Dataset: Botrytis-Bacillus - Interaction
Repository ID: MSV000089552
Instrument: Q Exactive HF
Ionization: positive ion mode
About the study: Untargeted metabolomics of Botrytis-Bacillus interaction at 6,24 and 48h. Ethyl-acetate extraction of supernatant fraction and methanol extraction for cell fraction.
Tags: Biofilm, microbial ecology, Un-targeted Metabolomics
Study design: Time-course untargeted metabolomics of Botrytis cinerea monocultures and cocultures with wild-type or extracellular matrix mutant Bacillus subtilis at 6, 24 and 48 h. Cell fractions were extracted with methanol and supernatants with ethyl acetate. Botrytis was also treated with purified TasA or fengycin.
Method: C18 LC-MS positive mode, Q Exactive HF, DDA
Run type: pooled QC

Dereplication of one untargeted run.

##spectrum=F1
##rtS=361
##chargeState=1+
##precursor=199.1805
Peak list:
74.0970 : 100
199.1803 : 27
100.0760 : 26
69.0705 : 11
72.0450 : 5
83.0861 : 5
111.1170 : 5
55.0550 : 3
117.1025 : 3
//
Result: Main product ions: 100.0760 C5H10NO+, 74.0970 C4H12N+, 69.0705 C5H9+. C11H23N2O+; most likely C11H22N2O as [M+H]+. No structure assigned.
Structure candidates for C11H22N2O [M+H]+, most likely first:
20% 3-cyclohexyl-1,1-diethylurea, CCN(CC)C(=O)NC1CCCCC1
80% other

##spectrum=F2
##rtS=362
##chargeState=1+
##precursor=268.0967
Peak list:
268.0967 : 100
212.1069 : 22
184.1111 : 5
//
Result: The ion is C16H14NO3+. Likely class: Coumarins and derivatives. Possibly formed in the source.

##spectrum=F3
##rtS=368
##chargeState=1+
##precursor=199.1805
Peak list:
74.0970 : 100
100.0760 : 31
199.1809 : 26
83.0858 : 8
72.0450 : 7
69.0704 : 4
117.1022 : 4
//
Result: C11H23N2O+; most likely C11H22N2O as [M+H]+. No structure assigned.
Structure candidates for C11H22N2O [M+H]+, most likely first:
20% 3-cyclohexyl-1,1-diethylurea, CCN(CC)C(=O)NC1CCCCC1
80% other

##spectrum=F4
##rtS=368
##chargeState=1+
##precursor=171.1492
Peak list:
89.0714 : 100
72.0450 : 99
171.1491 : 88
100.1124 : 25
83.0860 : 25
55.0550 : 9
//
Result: C9H19N2O+; most likely C9H18N2O as [M+H]+. No structure assigned.
Structure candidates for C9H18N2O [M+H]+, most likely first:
27% 3-Cyclohexyl-1,1-dimethylurea, CN(C)C(=O)NC1CCCCC1
3% 3-(cyclohexylamino)propanamide, NC(=O)CCNC1CCCCC1
70% other

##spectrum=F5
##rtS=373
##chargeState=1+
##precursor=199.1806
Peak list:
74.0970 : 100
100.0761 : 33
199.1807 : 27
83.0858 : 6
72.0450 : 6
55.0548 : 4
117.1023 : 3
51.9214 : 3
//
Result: C11H23N2O+; most likely C11H22N2O as [M+H]+. No structure assigned.
Structure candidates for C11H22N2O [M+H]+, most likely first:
20% 3-cyclohexyl-1,1-diethylurea, CCN(CC)C(=O)NC1CCCCC1
80% other

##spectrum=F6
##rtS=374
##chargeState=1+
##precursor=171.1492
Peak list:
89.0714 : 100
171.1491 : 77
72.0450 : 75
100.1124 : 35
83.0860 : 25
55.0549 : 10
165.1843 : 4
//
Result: C9H19N2O+; most likely C9H18N2O as [M+H]+. No structure assigned.

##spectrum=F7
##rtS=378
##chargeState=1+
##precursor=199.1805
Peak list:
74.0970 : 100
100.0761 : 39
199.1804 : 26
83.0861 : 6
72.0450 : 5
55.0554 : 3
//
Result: Main product ions: 100.0761 C5H10NO+, 83.0861 C6H11+, 74.0970 C4H12N+, 72.0450 C3H6NO+. C11H23N2O+; most likely C11H22N2O as [M+H]+. No structure assigned. Likely class: Organic carbonic acids and derivatives.
Structure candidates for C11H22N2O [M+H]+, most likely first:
20% 3-cyclohexyl-1,1-diethylurea, CCN(CC)C(=O)NC1CCCCC1
80% other

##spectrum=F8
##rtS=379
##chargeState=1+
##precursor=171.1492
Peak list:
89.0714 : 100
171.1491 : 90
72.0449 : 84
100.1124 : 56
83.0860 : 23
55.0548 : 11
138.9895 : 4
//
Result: C9H19N2O+; most likely C9H18N2O as [M+H]+. No structure assigned.

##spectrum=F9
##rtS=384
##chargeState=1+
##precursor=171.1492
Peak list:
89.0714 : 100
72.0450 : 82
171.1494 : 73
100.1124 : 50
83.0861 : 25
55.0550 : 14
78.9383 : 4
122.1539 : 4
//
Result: Peaks explained: 100.1124 C6H14N+, 89.0714 C3H9N2O+, 83.0861 C6H11+, 72.0450 C3H6NO+. C9H19N2O+; most likely C9H18N2O as [M+H]+. No structure assigned.

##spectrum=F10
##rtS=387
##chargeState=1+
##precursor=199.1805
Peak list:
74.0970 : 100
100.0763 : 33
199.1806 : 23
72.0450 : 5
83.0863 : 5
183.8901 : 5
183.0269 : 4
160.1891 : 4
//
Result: Peaks explained: 100.0763 C5H10NO+, 74.0970 C4H12N+. C11H23N2O+; most likely C11H22N2O as [M+H]+. No structure assigned.
Structure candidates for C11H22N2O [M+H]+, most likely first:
20% 3-cyclohexyl-1,1-diethylurea, CCN(CC)C(=O)NC1CCCCC1
80% other

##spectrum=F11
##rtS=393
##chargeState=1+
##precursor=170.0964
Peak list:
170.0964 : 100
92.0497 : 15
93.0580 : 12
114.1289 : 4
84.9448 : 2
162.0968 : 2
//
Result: The ion is C12H12N+. Likely class: Benzene and substituted derivatives.

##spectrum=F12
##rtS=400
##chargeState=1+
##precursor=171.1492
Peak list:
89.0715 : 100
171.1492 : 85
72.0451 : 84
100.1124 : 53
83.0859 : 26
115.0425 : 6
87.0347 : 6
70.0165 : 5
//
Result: Fragment formulas: 100.1124 C6H14N+, 89.0715 C3H9N2O+, 72.0451 C3H6NO+. C9H19N2O+; most likely C9H18N2O as [M+H]+. No structure assigned.

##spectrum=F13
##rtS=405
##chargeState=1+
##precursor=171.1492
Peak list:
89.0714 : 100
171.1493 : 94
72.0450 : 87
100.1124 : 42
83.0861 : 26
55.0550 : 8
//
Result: C9H19N2O+; most likely C9H18N2O as [M+H]+. No structure assigned.

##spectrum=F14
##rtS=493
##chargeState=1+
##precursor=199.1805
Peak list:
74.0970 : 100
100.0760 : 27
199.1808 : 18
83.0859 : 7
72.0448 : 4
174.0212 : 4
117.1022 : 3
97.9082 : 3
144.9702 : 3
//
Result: C11H23N2O+; most likely C11H22N2O as [M+H]+. No structure assigned.
Structure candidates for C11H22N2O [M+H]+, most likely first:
20% 3-cyclohexyl-1,1-diethylurea, CCN(CC)C(=O)NC1CCCCC1
80% other

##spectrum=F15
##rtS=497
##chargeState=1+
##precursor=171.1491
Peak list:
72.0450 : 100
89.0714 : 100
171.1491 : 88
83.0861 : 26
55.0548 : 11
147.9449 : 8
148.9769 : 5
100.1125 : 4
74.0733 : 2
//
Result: Assigned ions: 100.1125 C6H14N+, 89.0714 C3H9N2O+, 83.0861 C6H11+, 72.0450 C3H6NO+, 55.0548 C4H7+. C9H19N2O+; most likely C9H18N2O as [M+H]+. No structure assigned.
Structure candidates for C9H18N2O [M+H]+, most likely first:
28% 3-Cyclohexyl-1,1-dimethylurea, CN(C)C(=O)NC1CCCCC1
72% other

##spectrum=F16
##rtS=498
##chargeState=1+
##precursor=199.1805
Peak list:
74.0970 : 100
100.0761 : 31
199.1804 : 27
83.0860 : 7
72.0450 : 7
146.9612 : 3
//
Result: C11H23N2O+; most likely C11H22N2O as [M+H]+. No structure assigned.
Structure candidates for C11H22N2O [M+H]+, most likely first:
20% 3-cyclohexyl-1,1-diethylurea, CCN(CC)C(=O)NC1CCCCC1
80% other

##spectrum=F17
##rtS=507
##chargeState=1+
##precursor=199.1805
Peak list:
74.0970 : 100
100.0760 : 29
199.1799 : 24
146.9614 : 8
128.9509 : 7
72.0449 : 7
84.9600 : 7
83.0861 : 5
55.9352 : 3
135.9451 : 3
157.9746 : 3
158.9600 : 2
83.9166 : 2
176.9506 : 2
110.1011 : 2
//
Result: C11H23N2O+; most likely C11H22N2O as [M+H]+. No structure assigned.
Structure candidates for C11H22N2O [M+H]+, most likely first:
18% 3-cyclohexyl-1,1-diethylurea, CCN(CC)C(=O)NC1CCCCC1
82% other

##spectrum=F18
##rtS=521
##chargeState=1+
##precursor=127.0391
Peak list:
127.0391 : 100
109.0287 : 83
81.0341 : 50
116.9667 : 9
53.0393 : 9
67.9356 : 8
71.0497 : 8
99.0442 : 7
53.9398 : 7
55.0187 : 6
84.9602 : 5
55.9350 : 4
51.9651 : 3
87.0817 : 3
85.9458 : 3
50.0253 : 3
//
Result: Main product ions: 109.0287 C6H5O2+, 81.0341 C5H5O+, 71.0497 C4H7O+, 53.0393 C4H5+. The ion is C6H7O3+.
